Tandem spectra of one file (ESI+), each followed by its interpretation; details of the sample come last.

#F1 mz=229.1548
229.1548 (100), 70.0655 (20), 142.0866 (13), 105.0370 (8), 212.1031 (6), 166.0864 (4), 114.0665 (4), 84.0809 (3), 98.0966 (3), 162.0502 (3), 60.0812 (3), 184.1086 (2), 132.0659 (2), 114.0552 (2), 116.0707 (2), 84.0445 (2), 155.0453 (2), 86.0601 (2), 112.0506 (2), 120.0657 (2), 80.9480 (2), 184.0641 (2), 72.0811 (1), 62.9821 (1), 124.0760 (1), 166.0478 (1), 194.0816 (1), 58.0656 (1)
Ion formula C11H21N2O3+; adduct and structure open. (p = 0.99). It comes off at 17 s.
Structure candidates for C11H20N2O3 [M]+, most likely first: Tmap, CC(C(=O)N1CCCC1C(=O)[O-])[N+](C)(C)C: 0.10; none of these: 0.90
Peak formulas, by exact mass: 58.0656 C3H8N+ (C8H13NO3 lost); 60.0812 C3H10N+ (C8H11NO3 lost); 70.0655 C4H8N+ (C7H13NO3 lost); 72.0811 C4H10N+ (C7H11NO3 lost); 84.0445 C4H6NO+ (C7H15NO2 lost); 84.0809 C5H10N+ (C6H11NO3 lost); 86.0601 C4H8NO+ (C7H13NO2 lost); 98.0966 C6H12N+ (C5H9NO3 lost); 114.0552 C5H8NO2+ (C6H13NO lost); 116.0707 C5H10NO2+ (C6H11NO lost); 120.0657 C4H10NO3+ (C7H11N lost); 124.0760 C7H10NO+ (C4H11NO2 lost); 132.0659 C5H10NO3+ (C6H11N lost); 142.0866 C7H12NO2+ (C4H9NO lost); 166.0864 C9H12NO2+ (C2H9NO lost); 229.1548 C11H21N2O3+ precursor

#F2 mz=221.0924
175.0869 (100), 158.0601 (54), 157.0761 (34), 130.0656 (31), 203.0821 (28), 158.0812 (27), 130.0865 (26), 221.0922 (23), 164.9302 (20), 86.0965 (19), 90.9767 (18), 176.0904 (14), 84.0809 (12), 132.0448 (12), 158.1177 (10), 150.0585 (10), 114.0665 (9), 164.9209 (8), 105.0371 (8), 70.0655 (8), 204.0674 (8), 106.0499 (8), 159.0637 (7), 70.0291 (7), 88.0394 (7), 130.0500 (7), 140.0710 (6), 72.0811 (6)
C11H13N2O3+; most likely C11H12N2O3 as [M+H]+. No structure assigned. (p = 0.92). It comes off at 22 s.
Structure candidates for C11H12N2O3 [M+H]+, most likely first: Oxindolylalanine, NC(CC1C(=O)Nc2ccccc21)C(=O)O: 0.38; 2-amino-3-(3-hydroxyindol-3-yl)propanoic acid, NC(CC1(O)C=Nc2ccccc21)C(=O)O: 0.06; O=CC1CC2(O)c3ccccc3NC2(O)N1: 0.04; none of these: 0.52
Peak formulas, by exact mass: 70.0291 C3H4NO+ (C8H9NO2 lost); 70.0655 C4H8N+ (C7H5NO3 lost); 84.0809 C5H10N+ (C6H3NO3 lost); 88.0394 C3H6NO2+ (C8H7NO lost); 106.0499 C3H8NO3+ (C8H5N lost); 130.0500 C5H8NO3+ (C6H5N lost); 130.0656 C9H8N+ (C2H5NO3 lost); 132.0448 C8H6NO+ (C3H7NO2 lost); 140.0710 C7H10NO2+ (C4H3NO lost); 157.0761 C10H9N2+ (CH2O2 + H2O lost); 158.0601 C10H8NO+ (CH5NO2 lost); 175.0869 C10H11N2O+ (CH2O2 lost); 203.0821 C11H11N2O2+ (H2O lost); 221.0922 C11H13N2O3+ precursor

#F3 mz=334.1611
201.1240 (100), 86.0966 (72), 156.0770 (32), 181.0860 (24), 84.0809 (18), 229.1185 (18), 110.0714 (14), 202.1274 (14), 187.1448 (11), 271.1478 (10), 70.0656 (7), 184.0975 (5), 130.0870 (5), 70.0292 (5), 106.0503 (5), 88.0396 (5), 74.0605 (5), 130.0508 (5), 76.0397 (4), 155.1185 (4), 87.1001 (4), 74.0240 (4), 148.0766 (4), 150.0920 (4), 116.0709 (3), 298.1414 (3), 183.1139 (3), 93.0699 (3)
C13H24N3O7+; most likely C13H23N3O7 as [M+H]+. No structure assigned. (p = 0.98). It comes off at 31 s.
Peak formulas, by exact mass: 70.0292 C3H4NO+; 70.0656 C4H8N+; 74.0605 C3H8NO+; 76.0397 C2H6NO2+; 84.0809 C5H10N+; 86.0966 C5H12N+; 88.0396 C3H6NO2+; 106.0503 C3H8NO3+; 110.0714 C5H8N3+; 130.0508 C5H8NO3+; 130.0870 C6H12NO2+; 156.0770 C6H10N3O2+ (C7H14O5 lost); 181.0860 C10H13O3+ (C3H11N3O4 lost); 184.0975 C9H14NO3+ (C4H10N2O4 lost); 187.1448 C9H19N2O2+ (C4H5NO5 lost); 201.1240 C9H17N2O3+ (C4H7NO4 lost); 229.1185 C10H17N2O4+ (C3H7NO3 lost)

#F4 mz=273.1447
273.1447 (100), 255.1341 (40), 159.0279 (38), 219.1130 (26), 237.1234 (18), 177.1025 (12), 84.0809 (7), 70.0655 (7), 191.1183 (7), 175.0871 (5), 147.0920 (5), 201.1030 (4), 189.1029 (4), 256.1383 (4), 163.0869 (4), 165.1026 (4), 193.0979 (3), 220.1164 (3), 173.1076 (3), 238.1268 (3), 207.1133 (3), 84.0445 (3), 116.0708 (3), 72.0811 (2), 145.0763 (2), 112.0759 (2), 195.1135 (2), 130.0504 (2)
C12H21N2O5+; most likely C12H20N2O5 as [M+H]+. No structure assigned. (p = 0.97). It comes off at 24 s.
Structure candidates for C12H20N2O5 [M+H]+, most likely first: 4-[5-(3,4-dihydroxybutyl)pyrazin-2-yl]butane-1,2,3-triol, OCC(O)CCc1cnc(CC(O)C(O)CO)cn1: 0.06; 1-[6-(4-hydroxybutyl)pyrazin-2-yl]butane-1,2,3,4-tetrol, OCCCCc1cncc(C(O)C(O)C(O)CO)n1: 0.05; none of these: 0.89
Peak formulas, by exact mass: 70.0655 C4H8N+; 72.0811 C4H10N+; 84.0445 C4H6NO+ (C8H15NO4 lost); 84.0809 C5H10N+ (C7H11NO5 lost); 112.0759 C6H10NO+ (C6H11NO4 lost); 116.0708 C5H10NO2+ (C7H11NO3 lost); 130.0504 C5H8NO3+ (C7H13NO2 lost); 145.0763 C9H9N2+ (C3H12O5 lost); 147.0920 C9H11N2+ (C3H10O5 lost); 163.0869 C9H11N2O+ (C3H10O4 lost); 165.1026 C9H13N2O+ (C3H8O4 lost); 173.1076 C11H13N2+ (CH8O5 lost); 175.0871 C10H11N2O+ (C2H10O4 lost); 177.1025 C10H13N2O+ (C2H8O4 lost); 189.1029 C11H13N2O+ (CH8O4 lost); 191.1183 C11H15N2O+ (CH6O4 lost); 193.0979 C10H13N2O2+ (C2H8O3 lost); 195.1135 C10H15N2O2+ (C2H6O3 lost); 201.1030 C12H13N2O+ (H8O4 lost); 207.1133 C11H15N2O2+ (CH6O3 lost); 219.1130 C12H15N2O2+ (3 H2O lost); 237.1234 C12H17N2O3+ (2 H2O lost); 255.1341 C12H19N2O4+ (H2O lost); 273.1447 C12H21N2O5+ precursor

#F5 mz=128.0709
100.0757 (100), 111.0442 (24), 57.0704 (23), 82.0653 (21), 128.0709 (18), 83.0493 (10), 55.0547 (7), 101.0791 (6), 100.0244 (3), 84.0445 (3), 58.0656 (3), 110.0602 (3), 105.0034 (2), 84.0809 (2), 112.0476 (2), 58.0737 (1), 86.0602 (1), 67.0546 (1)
Ion formula C6H10NO2+; adduct and structure open. (p = 0.98). It comes off at 25 s.
Peak formulas, by exact mass: 55.0547 C4H7+ (C2H3NO2 lost); 57.0704 C4H9+ (C2HNO2 lost); 82.0653 C5H8N+ (CH2O2 lost); 83.0493 C5H7O+ (CH3NO lost); 100.0757 C5H10NO+ (CO lost); 111.0442 C6H7O2+ (NH3 lost); 128.0709 C6H10NO2+ precursor

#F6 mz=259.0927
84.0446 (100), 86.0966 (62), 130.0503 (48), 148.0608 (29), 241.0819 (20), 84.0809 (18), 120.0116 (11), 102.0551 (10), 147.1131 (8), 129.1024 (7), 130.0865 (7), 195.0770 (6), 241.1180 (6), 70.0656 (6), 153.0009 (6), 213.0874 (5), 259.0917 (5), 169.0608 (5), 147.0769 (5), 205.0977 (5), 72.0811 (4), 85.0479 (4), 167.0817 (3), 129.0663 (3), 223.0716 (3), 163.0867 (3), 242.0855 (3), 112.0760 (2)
Ion formula C10H15N2O6+; adduct and structure open. (p = 1.00). It comes off at 22 s.
Structure candidates, most likely first: PyroGlu-Glu, O=C(O)CCC(NC(=O)C1CCC(=O)N1)C(=O)O as [M+H]+: 0.16; Glu-glu, NC(CCC(=O)O)C(=O)NC(CCC(=O)O)C(=O)O as [M+H-H2O]+: 0.05; none of these: 0.79
Peak formulas, by exact mass: 70.0656 C4H8N+ (C6H7NO6 lost); 72.0811 C4H10N+ (C6H5NO6 lost); 84.0446 C4H6NO+ (C6H9NO5 lost); 84.0809 C5H10N+ (C5H5NO6 lost); 86.0966 C5H12N+ (C5H3NO6 lost); 102.0551 C4H8NO2+ (C6H7NO4 lost); 129.1024 C6H13N2O+ (C4H2O5 lost); 130.0503 C5H8NO3+ (C5H7NO3 lost); 130.0865 C6H12NO2+ (C4H3NO4 lost); 147.0769 C5H11N2O3+ (C5H4O3 lost); 148.0608 C5H10NO4+ (C5H5NO2 lost); 169.0608 C7H9N2O3+ (C3H6O3 lost); 195.0770 C9H11N2O3+ (CH2O2 + H2O lost); 213.0874 C9H13N2O4+ (CH2O2 lost); 241.0819 C10H13N2O5+ (H2O lost); 259.0917 C10H15N2O6+ precursor

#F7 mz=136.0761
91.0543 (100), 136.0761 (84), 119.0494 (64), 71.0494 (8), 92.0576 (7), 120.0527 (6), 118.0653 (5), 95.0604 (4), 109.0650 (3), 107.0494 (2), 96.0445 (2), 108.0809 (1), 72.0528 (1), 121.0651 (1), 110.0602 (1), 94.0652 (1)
Ion formula C8H10NO+; adduct and structure open. Possibly formed in the source. (p = 1.00). It comes off at 20 s.
Peak formulas, by exact mass: 71.0494 C4H7O+ (C4H3N lost); 91.0543 C7H7+ (CH3NO lost); 118.0653 C8H8N+ (H2O lost); 119.0494 C8H7O+ (NH3 lost); 136.0761 C8H10NO+ precursor

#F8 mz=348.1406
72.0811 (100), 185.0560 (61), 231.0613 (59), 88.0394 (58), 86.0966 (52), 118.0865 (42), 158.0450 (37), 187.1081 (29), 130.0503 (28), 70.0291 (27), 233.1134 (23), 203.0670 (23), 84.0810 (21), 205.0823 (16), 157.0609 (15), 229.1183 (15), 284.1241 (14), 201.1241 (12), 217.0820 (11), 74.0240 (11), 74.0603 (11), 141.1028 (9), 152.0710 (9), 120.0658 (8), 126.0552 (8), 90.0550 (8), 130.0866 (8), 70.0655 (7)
C13H22N3O8+; most likely C13H21N3O8 as [M+H]+. No structure assigned. (p = 1.00). It comes off at 26 s.
Structure candidates for C13H21N3O8 [M+H]+, most likely first: Asp-Asp-Val, CC(C)C(NC(=O)C(CC(=O)O)NC(=O)C(N)CC(=O)O)C(=O)O: 0.47; none of these: 0.53
Peak formulas, by exact mass: 70.0291 C3H4NO+; 70.0655 C4H8N+; 72.0811 C4H10N+; 74.0240 C2H4NO2+; 74.0603 C3H8NO+; 84.0810 C5H10N+; 86.0966 C5H12N+; 88.0394 C3H6NO2+; 90.0550 C3H8NO2+; 118.0865 C5H12NO2+; 120.0658 C4H10NO3+; 126.0552 C6H8NO2+; 130.0503 C5H8NO3+; 130.0866 C6H12NO2+; 141.1028 C7H13N2O+; 152.0710 C8H10NO2+ (C5H12N2O6 lost); 157.0609 C6H9N2O3+ (C7H13NO5 lost); 158.0450 C6H8NO4+ (C7H14N2O4 lost); 185.0560 C7H9N2O4+ (C6H13NO4 lost); 187.1081 C8H15N2O3+ (C5H7NO5 lost); 201.1241 C9H17N2O3+ (C4H5NO5 lost); 203.0670 C7H11N2O5+ (C6H11NO3 lost); 205.0823 C7H13N2O5+ (C6H9NO3 lost); 217.0820 C8H13N2O5+ (C5H9NO3 lost); 229.1183 C10H17N2O4+ (C3H5NO4 lost); 231.0613 C8H11N2O6+ (C5H11NO2 lost); 233.1134 C9H17N2O5+ (C4H5NO3 lost); 284.1241 C12H18N3O5+ (CH2O2 + H2O lost)

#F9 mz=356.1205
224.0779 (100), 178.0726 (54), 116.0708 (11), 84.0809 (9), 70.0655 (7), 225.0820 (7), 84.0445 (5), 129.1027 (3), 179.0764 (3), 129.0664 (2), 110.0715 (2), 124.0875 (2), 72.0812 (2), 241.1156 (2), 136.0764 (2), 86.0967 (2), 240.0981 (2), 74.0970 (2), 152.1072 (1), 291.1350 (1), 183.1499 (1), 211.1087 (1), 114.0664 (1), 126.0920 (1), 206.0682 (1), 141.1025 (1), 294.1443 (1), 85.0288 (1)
C13H18N5O7+; most likely C13H17N5O7 as [M+H]+. No structure assigned. (p = 0.98). It comes off at 29 s.
Structure candidates for C13H17N5O7 [M+H]+, most likely first: CC(Nc1nc(O)c2ncn(C3OC(CO)C(O)C3O)c2n1)C(=O)O: 0.39; CC(C(=O)O)C12N=CN(C3OC(CO)C(O)C3O)C1=NC(=N)NC2=O: 0.04; none of these: 0.57
Peak formulas, by exact mass: 70.0655 C4H8N+; 84.0445 C4H6NO+; 84.0809 C5H10N+; 116.0708 C5H10NO2+; 178.0726 C7H8N5O+ (C6H10O6 lost); 224.0779 C8H10N5O3+ (C5H8O4 lost)

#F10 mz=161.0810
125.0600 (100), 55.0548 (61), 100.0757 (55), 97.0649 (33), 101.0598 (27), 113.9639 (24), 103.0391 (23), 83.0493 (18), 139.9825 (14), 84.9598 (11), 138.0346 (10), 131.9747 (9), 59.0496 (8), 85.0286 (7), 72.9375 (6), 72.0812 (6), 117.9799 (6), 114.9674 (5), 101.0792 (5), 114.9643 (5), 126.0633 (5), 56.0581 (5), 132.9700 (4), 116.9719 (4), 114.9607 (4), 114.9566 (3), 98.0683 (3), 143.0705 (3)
C7H13O4+; most likely C7H12O4 as [M+H]+. No structure assigned. (p = 0.98). It comes off at 34 s.
Peak formulas, by exact mass: 55.0548 C4H7+ (C3H6O4 lost); 59.0496 C3H7O+ (C4H6O3 lost); 83.0493 C5H7O+ (C2H6O3 lost); 85.0286 C4H5O2+ (C3H8O2 lost); 97.0649 C6H9O+ (CH2O2 + H2O lost); 101.0598 C5H9O2+ (C2H4O2 lost); 103.0391 C4H7O3+ (C3H6O lost); 125.0600 C7H9O2+ (2 H2O lost)

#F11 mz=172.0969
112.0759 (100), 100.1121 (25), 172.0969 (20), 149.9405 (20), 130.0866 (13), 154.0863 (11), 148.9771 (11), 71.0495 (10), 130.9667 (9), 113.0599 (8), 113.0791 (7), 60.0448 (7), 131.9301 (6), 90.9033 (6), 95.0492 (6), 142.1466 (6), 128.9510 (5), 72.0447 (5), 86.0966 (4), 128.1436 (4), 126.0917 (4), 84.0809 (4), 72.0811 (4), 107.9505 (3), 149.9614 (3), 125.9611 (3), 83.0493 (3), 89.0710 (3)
Ion formula C8H14NO3+; adduct and structure open. (p = 0.98). It comes off at 30 s.
Peak formulas, by exact mass: 60.0448 C2H6NO+ (C6H8O2 lost); 71.0495 C4H7O+ (C4H7NO2 lost); 72.0447 C3H6NO+ (C5H8O2 lost); 86.0966 C5H12N+ (C3H2O3 lost); 95.0492 C6H7O+ (C2H7NO2 lost); 100.1121 C6H14N+ (C2O3 lost); 112.0759 C6H10NO+ (C2H4O2 lost); 113.0599 C6H9O2+ (C2H5NO lost); 130.0866 C6H12NO2+ (C2H2O lost); 154.0863 C8H12NO2+ (H2O lost); 172.0969 C8H14NO3+ precursor

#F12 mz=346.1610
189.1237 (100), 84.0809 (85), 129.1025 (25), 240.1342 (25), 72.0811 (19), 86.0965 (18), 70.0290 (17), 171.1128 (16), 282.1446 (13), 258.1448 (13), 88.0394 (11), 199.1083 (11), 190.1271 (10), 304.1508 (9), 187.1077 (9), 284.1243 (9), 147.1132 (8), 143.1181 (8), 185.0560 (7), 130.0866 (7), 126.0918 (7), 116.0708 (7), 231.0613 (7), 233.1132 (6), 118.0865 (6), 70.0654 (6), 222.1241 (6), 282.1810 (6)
C14H24N3O7+; most likely C14H23N3O7 as [M+H]+. No structure assigned. (p = 1.00). It comes off at 31 s.
Structure candidates for C14H23N3O7 [M+H]+, most likely first: CC(=O)NCCCCC(NC(=O)C(CC(=O)O)NC(C)=O)C(=O)O (in silico): 0.15; none of these: 0.85
Peak formulas, by exact mass: 70.0290 C3H4NO+; 70.0654 C4H8N+; 72.0811 C4H10N+; 84.0809 C5H10N+; 86.0965 C5H12N+; 88.0394 C3H6NO2+; 116.0708 C5H10NO2+; 118.0865 C5H12NO2+; 126.0918 C7H12NO+; 129.1025 C6H13N2O+; 130.0866 C6H12NO2+; 143.1181 C7H15N2O+; 147.1132 C6H15N2O2+ (C8H9NO5 lost); 171.1128 C8H15N2O2+ (C6H9NO5 lost); 185.0560 C7H9N2O4+ (C7H15NO3 lost); 187.1077 C8H15N2O3+ (C6H9NO4 lost); 189.1237 C8H17N2O3+ (C6H7NO4 lost); 199.1083 C9H15N2O3+ (C5H9NO4 lost); 222.1241 C11H16N3O2+ (C3H8O5 lost); 231.0613 C8H11N2O6+ (C6H13NO lost); 233.1132 C9H17N2O5+ (C5H7NO2 lost); 240.1342 C11H18N3O3+ (C3H6O4 lost); 258.1448 C11H20N3O4+ (C3H4O3 lost); 282.1446 C13H20N3O4+ (CH2O2 + H2O lost); 284.1243 C12H18N3O5+ (C2H6O2 lost); 304.1508 C12H22N3O6+ (C2H2O lost)

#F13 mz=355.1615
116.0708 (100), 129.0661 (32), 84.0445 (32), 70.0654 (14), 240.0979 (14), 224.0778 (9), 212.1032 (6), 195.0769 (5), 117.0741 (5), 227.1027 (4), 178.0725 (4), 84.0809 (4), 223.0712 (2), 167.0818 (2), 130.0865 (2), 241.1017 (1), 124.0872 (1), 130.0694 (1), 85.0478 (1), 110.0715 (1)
C15H23N4O6+; most likely C15H22N4O6 as [M+H]+. No structure assigned. (p = 1.00). It comes off at 33 s.
Structure candidates for C15H22N4O6 [M+H]+, most likely first: NC(=O)CCC(NC(=O)C1CCC(=O)N1)C(=O)N1CCCC1C(=O)O (in silico): 0.22; none of these: 0.78
Peak formulas, by exact mass: 70.0654 C4H8N+; 84.0445 C4H6NO+; 116.0708 C5H10NO2+; 129.0661 C5H9N2O2+; 195.0769 C9H11N2O3+ (C6H12N2O3 lost); 212.1032 C9H14N3O3+ (C6H9NO3 lost); 227.1027 C10H15N2O4+ (C5H8N2O2 lost); 240.0979 C10H14N3O4+ (C5H9NO2 lost)

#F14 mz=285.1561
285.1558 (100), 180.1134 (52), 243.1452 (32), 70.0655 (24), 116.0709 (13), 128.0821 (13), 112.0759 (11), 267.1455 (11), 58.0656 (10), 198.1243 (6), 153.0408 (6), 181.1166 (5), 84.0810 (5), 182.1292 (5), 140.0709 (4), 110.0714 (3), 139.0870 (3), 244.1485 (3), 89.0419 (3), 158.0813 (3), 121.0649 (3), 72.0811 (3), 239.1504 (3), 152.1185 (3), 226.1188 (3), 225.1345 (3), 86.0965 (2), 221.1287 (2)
C12H21N4O4+; most likely C12H20N4O4 as [M+H]+. No structure assigned. Likely class: Carboxylic acids and derivatives. (p = 0.83). It comes off at 25 s.
Peak formulas, by exact mass: 58.0656 C3H8N+; 70.0655 C4H8N+; 72.0811 C4H10N+; 84.0810 C5H10N+; 86.0965 C5H12N+ (C7H9N3O4 lost); 110.0714 C5H8N3+ (C7H13NO4 lost); 112.0759 C6H10NO+ (C6H11N3O3 lost); 116.0709 C5H10NO2+ (C7H11N3O2 lost); 121.0649 C8H9O+ (C4H12N4O3 lost); 128.0821 C5H10N3O+ (C7H11NO3 lost); 139.0870 C7H11N2O+ (C5H10N2O3 lost); 140.0709 C7H10NO2+ (C5H11N3O2 lost); 152.1185 C8H14N3+ (C4H7NO4 lost); 153.0408 C5H5N4O2+ (C7H16O2 lost); 158.0813 C7H12NO3+ (C5H9N3O lost); 180.1134 C9H14N3O+ (C3H7NO3 lost); 182.1292 C9H16N3O+ (C3H5NO3 lost); 198.1243 C9H16N3O2+ (C3H5NO2 lost); 225.1345 C10H17N4O2+ (C2H4O2 lost); 226.1188 C10H16N3O3+ (C2H5NO lost); 239.1504 C11H19N4O2+ (CH2O2 lost); 243.1452 C10H19N4O3+ (C2H2O lost); 267.1455 C12H19N4O3+ (H2O lost); 285.1558 C12H21N4O4+ precursor

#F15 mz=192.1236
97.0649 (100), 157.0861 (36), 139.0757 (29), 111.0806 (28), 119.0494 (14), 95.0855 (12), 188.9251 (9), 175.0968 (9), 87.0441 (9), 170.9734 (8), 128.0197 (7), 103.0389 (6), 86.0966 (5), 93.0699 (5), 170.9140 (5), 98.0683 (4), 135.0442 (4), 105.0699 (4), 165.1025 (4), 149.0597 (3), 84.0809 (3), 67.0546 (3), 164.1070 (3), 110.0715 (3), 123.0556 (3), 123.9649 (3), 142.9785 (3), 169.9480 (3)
C8H18NO4+; most likely C8H14O4 as [M+NH4]+. No structure assigned. (p = 0.93). It comes off at 36 s.
Peak formulas, by exact mass: 87.0441 C4H7O2+ (C4H11NO2 lost); 93.0699 C7H9+ (CH9NO4 lost); 95.0855 C7H11+ (CH7NO4 lost); 97.0649 C6H9O+ (C2H9NO3 lost); 103.0389 C4H7O3+ (C4H11NO lost); 111.0806 C7H11O+ (CH7NO3 lost); 139.0757 C8H11O2+ (2 H2O + NH3 lost); 157.0861 C8H13O3+ (H2O + NH3 lost); 175.0968 C8H15O4+ (NH3 lost)

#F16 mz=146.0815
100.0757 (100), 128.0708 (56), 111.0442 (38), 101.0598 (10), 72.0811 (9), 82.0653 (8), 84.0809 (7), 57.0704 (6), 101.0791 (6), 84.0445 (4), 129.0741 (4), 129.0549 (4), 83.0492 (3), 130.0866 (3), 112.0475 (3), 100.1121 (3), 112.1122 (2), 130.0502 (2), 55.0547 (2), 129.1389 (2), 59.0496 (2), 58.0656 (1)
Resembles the [M+H]+ spectrum of adipic acid (O=C(O)CCCCC(=O)O, m/z 147.0652); the precursor differs by +HN -O. Likely C6H11NO3, observed as [M+H]+. Likely change: O replaced by NH (such as acid to amide). The scaffold is a hypothesis. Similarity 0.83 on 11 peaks. It comes off at 25 s.
Peak formulas, by exact mass: 55.0547 C4H7+ (C2H5NO3 lost); 58.0656 C3H8N+ (C3H4O3 lost); 59.0496 C3H7O+ (C3H5NO2 lost); 72.0811 C4H10N+ (C2H2O3 lost); 82.0653 C5H8N+ (CH2O2 + H2O lost); 83.0492 C5H7O+ (CH5NO2 lost); 84.0445 C4H6NO+ (C2H6O2 lost); 100.0757 C5H10NO+ (CH2O2 lost); 101.0598 C5H9O2+ (CH3NO lost); 111.0442 C6H7O2+ (H2O + NH3 lost); 128.0708 C6H10NO2+ (H2O lost); 129.0549 C6H9O3+ (NH3 lost)

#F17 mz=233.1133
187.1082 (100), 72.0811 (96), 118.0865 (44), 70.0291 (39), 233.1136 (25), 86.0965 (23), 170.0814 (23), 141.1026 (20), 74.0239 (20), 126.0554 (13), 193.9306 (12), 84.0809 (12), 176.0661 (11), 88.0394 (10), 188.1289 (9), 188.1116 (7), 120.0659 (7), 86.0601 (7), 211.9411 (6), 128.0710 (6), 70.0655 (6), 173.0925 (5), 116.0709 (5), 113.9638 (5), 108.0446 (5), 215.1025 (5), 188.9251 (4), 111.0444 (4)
Ion formula C9H17N2O5+; adduct and structure open. (p = 1.00). It comes off at 23 s.
Peak formulas, by exact mass: 70.0291 C3H4NO+ (C6H13NO4 lost); 70.0655 C4H8N+ (C5H9NO5 lost); 72.0811 C4H10N+ (C5H7NO5 lost); 74.0239 C2H4NO2+ (C7H13NO3 lost); 84.0809 C5H10N+ (C4H7NO5 lost); 86.0601 C4H8NO+ (C5H9NO4 lost); 86.0965 C5H12N+ (C4H5NO5 lost); 88.0394 C3H6NO2+ (C6H11NO3 lost); 108.0446 C6H6NO+ (C3H11NO4 lost); 111.0444 C6H7O2+ (C3H10N2O3 lost); 116.0709 C5H10NO2+ (C4H7NO3 lost); 118.0865 C5H12NO2+ (C4H5NO3 lost); 120.0659 C4H10NO3+ (C5H7NO2 lost); 126.0554 C6H8NO2+ (C3H9NO3 lost); 128.0710 C6H10NO2+ (C3H7NO3 lost); 141.1026 C7H13N2O+ (C2H4O4 lost); 170.0814 C8H12NO3+ (CH5NO2 lost); 173.0925 C7H13N2O3+ (C2H4O2 lost); 187.1082 C8H15N2O3+ (CH2O2 lost); 215.1025 C9H15N2O4+ (H2O lost); 233.1136 C9H17N2O5+ precursor

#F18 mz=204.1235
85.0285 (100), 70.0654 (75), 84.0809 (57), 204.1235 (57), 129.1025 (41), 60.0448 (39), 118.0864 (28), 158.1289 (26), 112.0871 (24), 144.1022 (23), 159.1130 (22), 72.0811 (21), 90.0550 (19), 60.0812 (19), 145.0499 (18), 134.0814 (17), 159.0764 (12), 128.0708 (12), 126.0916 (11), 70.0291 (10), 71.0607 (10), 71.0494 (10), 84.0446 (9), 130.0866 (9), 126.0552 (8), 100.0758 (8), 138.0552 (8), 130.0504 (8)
Ion formula C9H18NO4+; adduct and structure open. (p = 1.00). It comes off at 19 s.
Peak formulas, by exact mass: 60.0448 C2H6NO+ (C7H12O3 lost); 60.0812 C3H10N+ (C6H8O4 lost); 70.0291 C3H4NO+ (C6H14O3 lost); 70.0654 C4H8N+ (C5H10O4 lost); 71.0494 C4H7O+ (C5H11NO3 lost); 72.0811 C4H10N+ (C5H8O4 lost); 84.0446 C4H6NO+ (C5H12O3 lost); 84.0809 C5H10N+ (C4H8O4 lost); 85.0285 C4H5O2+ (C5H13NO2 lost); 90.0550 C3H8NO2+ (C6H10O2 lost); 100.0758 C5H10NO+ (C4H8O3 lost); 118.0864 C5H12NO2+ (C4H6O2 lost); 126.0552 C6H8NO2+ (C3H10O2 lost); 126.0916 C7H12NO+ (C2H6O3 lost); 128.0708 C6H10NO2+ (C3H8O2 lost); 130.0504 C5H8NO3+ (C4H10O lost); 130.0866 C6H12NO2+ (C3H6O2 lost); 134.0814 C5H12NO3+ (C4H6O lost); 138.0552 C7H8NO2+ (C2H10O2 lost); 144.1022 C7H14NO2+ (C2H4O2 lost); 145.0499 C6H9O4+ (C3H9N lost); 204.1235 C9H18NO4+ precursor

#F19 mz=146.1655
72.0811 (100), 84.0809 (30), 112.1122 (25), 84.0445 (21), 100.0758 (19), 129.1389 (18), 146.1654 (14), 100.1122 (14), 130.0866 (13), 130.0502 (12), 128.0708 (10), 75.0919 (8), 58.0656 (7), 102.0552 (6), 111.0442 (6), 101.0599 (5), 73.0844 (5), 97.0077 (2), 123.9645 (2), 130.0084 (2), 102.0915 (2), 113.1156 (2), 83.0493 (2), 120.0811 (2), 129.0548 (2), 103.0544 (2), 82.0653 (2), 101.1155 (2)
spermidine, NCCCCNCCCN; C7H19N3, [M+H]+. No standard was run. (p = 0.91). It comes off at 29 s.
Structure candidates for C7H19N3 [M+H]+, most likely first: spermidine, NCCCCNCCCN: 0.91; none of these: 0.09
Peak formulas, by exact mass: 58.0656 C3H8N+ (C4H12N2 lost); 72.0811 C4H10N+ (*CCCCN); 75.0919 C3H11N2+ (C4H9N lost); 100.1122 C6H14N+ (CH6N2 lost); 129.1389 C7H17N2+ (NH3 lost); 146.1654 C7H20N3+ precursor

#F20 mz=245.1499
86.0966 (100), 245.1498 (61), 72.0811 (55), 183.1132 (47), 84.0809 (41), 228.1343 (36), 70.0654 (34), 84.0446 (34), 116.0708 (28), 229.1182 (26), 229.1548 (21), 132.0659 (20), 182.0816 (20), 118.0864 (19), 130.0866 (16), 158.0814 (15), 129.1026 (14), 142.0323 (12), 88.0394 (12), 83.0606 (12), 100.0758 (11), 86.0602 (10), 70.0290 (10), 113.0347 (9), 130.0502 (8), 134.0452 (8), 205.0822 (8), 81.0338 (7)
C11H21N2O4+; most likely C11H20N2O4 as [M+H]+. No structure assigned. Likely class: Carboxylic acids and derivatives. (p = 0.97). It comes off at 20 s.
Structure candidates for C11H20N2O4 [M+H]+, most likely first: CC(C)CC(N)C(=O)N1CC(O)CC1C(=O)O: 0.06; isoleucyl-hydroxyproline, CCC(C)C(N)C(=O)N1CC(O)CC1C(=O)O: 0.04; none of these: 0.90
Peak formulas, by exact mass: 70.0290 C3H4NO+ (C8H17NO3 lost); 70.0654 C4H8N+ (C7H13NO4 lost); 72.0811 C4H10N+ (C7H11NO4 lost); 81.0338 C5H5O+ (C6H16N2O3 lost); 83.0606 C4H7N2+ (C7H14O4 lost); 84.0446 C4H6NO+ (C7H15NO3 lost); 84.0809 C5H10N+ (C6H11NO4 lost); 86.0602 C4H8NO+ (C7H13NO3 lost); 86.0966 C5H12N+ (C6H9NO4 lost); 88.0394 C3H6NO2+ (C8H15NO2 lost); 100.0758 C5H10NO+ (C6H11NO3 lost); 113.0347 C4H5N2O2+ (C7H16O2 lost); 116.0708 C5H10NO2+ (C6H11NO2 lost); 118.0864 C5H12NO2+ (C6H9NO2 lost); 129.1026 C6H13N2O+ (C5H8O3 lost); 130.0502 C5H8NO3+ (C6H13NO lost); 130.0866 C6H12NO2+ (C5H9NO2 lost); 132.0659 C5H10NO3+ (C6H11NO lost); 134.0452 C4H8NO4+ (C7H13N lost); 158.0814 C7H12NO3+ (C4H9NO lost); 182.0816 C9H12NO3+ (C2H9NO lost); 183.1132 C9H15N2O2+ (C2H6O2 lost); 229.1182 C10H17N2O4+ (CH4 lost); 245.1498 C11H21N2O4+ precursor

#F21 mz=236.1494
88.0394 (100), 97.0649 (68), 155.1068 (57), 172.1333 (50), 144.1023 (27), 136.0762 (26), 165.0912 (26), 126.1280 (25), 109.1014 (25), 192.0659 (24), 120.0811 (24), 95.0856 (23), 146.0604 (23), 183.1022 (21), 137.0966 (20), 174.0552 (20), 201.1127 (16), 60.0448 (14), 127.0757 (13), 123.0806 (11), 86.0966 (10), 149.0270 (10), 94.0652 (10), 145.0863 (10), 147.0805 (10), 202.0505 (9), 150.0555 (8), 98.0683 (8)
Ion formula C10H22NO5+; adduct and structure open. (p = 0.94). It comes off at 34 s.
Peak formulas, by exact mass: 95.0856 C7H11+ (C3H11NO5 lost); 97.0649 C6H9O+ (C4H13NO4 lost); 109.1014 C8H13+ (C2H9NO5 lost); 123.0806 C8H11O+ (C2H11NO4 lost); 127.0757 C7H11O2+ (C3H11NO3 lost); 137.0966 C9H13O+ (CH9NO4 lost); 145.0863 C7H13O3+ (C3H9NO2 lost); 147.0805 C10H11O+ (H11NO4 lost); 155.1068 C9H15O2+ (CH7NO3 lost); 165.0912 C10H13O2+ (H9NO3 lost); 172.1333 C9H18NO2+ (CH2O2 + H2O lost); 183.1022 C10H15O3+ (2 H2O + NH3 lost); 201.1127 C10H17O4+ (H2O + NH3 lost)

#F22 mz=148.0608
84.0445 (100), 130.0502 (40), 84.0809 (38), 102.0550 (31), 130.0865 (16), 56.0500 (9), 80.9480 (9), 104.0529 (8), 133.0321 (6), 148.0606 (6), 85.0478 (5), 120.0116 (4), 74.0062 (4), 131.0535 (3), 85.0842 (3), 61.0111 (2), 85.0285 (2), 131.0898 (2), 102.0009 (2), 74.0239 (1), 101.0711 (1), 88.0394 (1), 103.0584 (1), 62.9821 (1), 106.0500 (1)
glutamic acid, NC(CCC(=O)O)C(=O)O; C5H9NO4, [M+H]+. No standard was run. (p = 0.99). It comes off at 16 s.
Structure candidates for C5H9NO4 [M+H]+, most likely first: glutamic acid, NC(CCC(=O)O)C(=O)O: 0.99; none of these: 0.01
Peak formulas, by exact mass: 56.0500 C3H6N+ (C2H4O4 lost); 84.0445 C4H6NO+ (CH2O2 + H2O lost); 102.0550 C4H8NO2+ (CH2O2 lost); 130.0502 C5H8NO3+ (H2O lost); 148.0606 C5H10NO4+ precursor

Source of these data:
Species: Mus musculus
Instrument: Q Exactive
Material: feces
Treatment: mono-colonized with Paraprevotella clara
Study: Mono-Colonized GF Reporter Mice
Tags: Germ-free, Mouse
